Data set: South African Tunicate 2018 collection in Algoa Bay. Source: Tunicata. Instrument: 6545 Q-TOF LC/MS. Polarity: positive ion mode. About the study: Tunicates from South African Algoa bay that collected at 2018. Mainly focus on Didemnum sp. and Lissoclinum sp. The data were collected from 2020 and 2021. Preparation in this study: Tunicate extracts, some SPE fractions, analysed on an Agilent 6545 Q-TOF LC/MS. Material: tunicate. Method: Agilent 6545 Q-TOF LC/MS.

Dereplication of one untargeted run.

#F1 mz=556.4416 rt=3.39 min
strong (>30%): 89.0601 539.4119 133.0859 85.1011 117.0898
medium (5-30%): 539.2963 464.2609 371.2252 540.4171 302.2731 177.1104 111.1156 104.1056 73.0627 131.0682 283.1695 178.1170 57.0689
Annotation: C28H62NO9+; most likely C28H58O9 as [M+NH4]+. No structure assigned. Likely class: Organooxygen compounds.
Fragment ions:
  m/z 57.0689 C4H9+
  m/z 85.1011 C6H13+
  m/z 89.0601 C4H9O2+
  m/z 133.0859 C6H13O3+
  m/z 539.4119 C28H59O9+ loss of NH3
Ranked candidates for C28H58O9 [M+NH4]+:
  Octaethylene glycol monododecyl ether, CCCCCCCCCCCCOCCOCCOCCOCCOCCOCCOCCOCCO (50%)
  CCCCCCOCCOCCOCCOCCOCCOCCOCCOCCOCCCCCC (4%)
  something else (46%)

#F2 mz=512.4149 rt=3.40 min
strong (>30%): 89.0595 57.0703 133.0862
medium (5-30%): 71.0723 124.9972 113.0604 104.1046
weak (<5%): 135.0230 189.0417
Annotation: Composition C26H58NO8+; not identified further.
Fragment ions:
  m/z 57.0703 C4H9+
  m/z 89.0595 C4H9O2+
  m/z 113.0604 C6H9O2+
  m/z 133.0862 C6H13O3+

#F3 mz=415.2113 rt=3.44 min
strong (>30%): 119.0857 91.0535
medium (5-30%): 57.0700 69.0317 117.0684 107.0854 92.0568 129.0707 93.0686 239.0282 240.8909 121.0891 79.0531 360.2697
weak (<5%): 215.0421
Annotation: Composition C24H31O6+; not identified further.
Fragment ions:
  m/z 57.0700 C4H9+
  m/z 91.0535 C7H7+
  m/z 107.0854 C8H11+
  m/z 119.0857 C9H11+
  m/z 129.0707 C10H9+
Ranked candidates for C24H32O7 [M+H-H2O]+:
  Schizandrin, COc1cc2c(c(OC)c1OC)-c1c(cc(OC)c(OC)c1OC)CC(C)(O)C(C)C2 (30%)
  something else (70%)

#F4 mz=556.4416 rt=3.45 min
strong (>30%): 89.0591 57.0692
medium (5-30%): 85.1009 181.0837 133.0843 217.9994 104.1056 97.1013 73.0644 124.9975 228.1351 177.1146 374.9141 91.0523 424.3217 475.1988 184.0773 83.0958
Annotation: C28H62NO9+; most likely C28H58O9 as [M+NH4]+. No structure assigned.
Fragment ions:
  m/z 57.0692 C4H9+
  m/z 73.0644 C4H9O+
  m/z 85.1009 C6H13+
  m/z 89.0591 C4H9O2+
  m/z 97.1013 C7H13+
  m/z 177.1146 C11H15NO+•
Ranked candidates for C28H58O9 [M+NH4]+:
  Octaethylene glycol monododecyl ether, CCCCCCCCCCCCOCCOCCOCCOCCOCCOCCOCCOCCO (45%)
  CCCCCCOCCOCCOCCOCCOCCOCCOCCOCCOCCCCCC (3%)
  something else (52%)

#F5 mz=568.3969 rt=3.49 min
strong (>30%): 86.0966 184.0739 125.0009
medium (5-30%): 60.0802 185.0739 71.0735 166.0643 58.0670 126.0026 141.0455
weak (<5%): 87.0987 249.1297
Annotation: Composition C28H59NO8P+; not identified further. Likely class: Glycerophospholipids.
Fragment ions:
  m/z 60.0802 C3H10N+
  m/z 86.0966 C5H12N+
  m/z 166.0643 C12H8N+
  m/z 184.0739 C5H15NO4P+
Ranked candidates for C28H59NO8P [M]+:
  CCCCCCCCCCCCCCCCCCOCC(COP(=O)(O)OCC[N+](C)(C)C)OC(=O)OC (11%)
  CCCCCCCCCCCCCCCCOCC(COP(=O)(O)OCC[N+](C)(C)C)OCCCC(=O)O (7%)
  CCCCCCCCCCCCCCCCCCCC(=O)OCC(COP(=O)(O)OCC[N+](C)(C)C)OO (5%)
  something else (77%)
